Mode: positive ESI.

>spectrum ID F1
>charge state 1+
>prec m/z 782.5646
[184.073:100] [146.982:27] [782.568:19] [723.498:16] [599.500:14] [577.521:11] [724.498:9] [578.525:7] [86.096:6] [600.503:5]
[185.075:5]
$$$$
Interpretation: Ion formula C42H82NNaO8P+; adduct and structure open. (p = 0.97). tR 494 s.
Annotated peaks: 782.568: C42H82NNaO8P+ (precursor) | 599.500: C37H68NaO4+ | 146.982: C2H5NaO4P+ | 86.096: C5H12N+

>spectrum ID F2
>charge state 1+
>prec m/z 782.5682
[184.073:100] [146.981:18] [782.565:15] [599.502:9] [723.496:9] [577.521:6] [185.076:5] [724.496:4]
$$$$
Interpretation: Ion formula C42H82NNaO8P+; adduct and structure open. Class: Glycerophospholipids. (p = 0.97). tR 526 s.
Annotated peaks: 782.565: C42H82NNaO8P+ (precursor) | 723.496: C39H73NaO8P+ | 577.521: C37H69O4+ | 146.981: C2H5NaO4P+

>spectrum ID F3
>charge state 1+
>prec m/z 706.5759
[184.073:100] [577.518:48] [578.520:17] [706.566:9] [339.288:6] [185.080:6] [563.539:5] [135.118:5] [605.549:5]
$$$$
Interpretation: Level 3: PC O-31:0 | C39H80NO7P | [M+H]+. Sum composition; the individual chains are not resolved. tR 558 s.
Annotated peaks: 706.566: C39H81NO7P+ (precursor) | 605.549: C39H73O4+ | 577.518: C37H69O4+ | 563.539: C37H71O3+ | 185.080: C9H13O4+ | 184.073: C5H15NO4P+

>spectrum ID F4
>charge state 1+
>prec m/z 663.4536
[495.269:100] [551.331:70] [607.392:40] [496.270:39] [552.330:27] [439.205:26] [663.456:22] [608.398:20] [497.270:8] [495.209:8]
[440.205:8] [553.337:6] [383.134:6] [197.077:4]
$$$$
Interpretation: [M+H]+, C42H63O4P, c1cc(C(C)(C)C)cc(C(C)(C)C)c1OP(=O)(Oc1ccc(C(C)(C)C)cc1C(C)(C)C)Oc1ccc(C(C)(C)C)cc1C(C)(C)C, Tris(2,4-di-tert-butylphenyl)phosphate [level 2]. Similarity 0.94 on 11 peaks. tR 708 s.
Annotated peaks: 663.456: C42H64O4P+ (precursor) | 608.398: C38H57O4P+• | 607.392: C38H56O4P+ | 551.331: C34H48O4P+ | 439.205: C26H32O4P+

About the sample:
MS platform: maXis
Run type: blank
Method: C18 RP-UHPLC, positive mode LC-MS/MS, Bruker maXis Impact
Dataset: GFOP - Food - Plate22 grain complex
Repository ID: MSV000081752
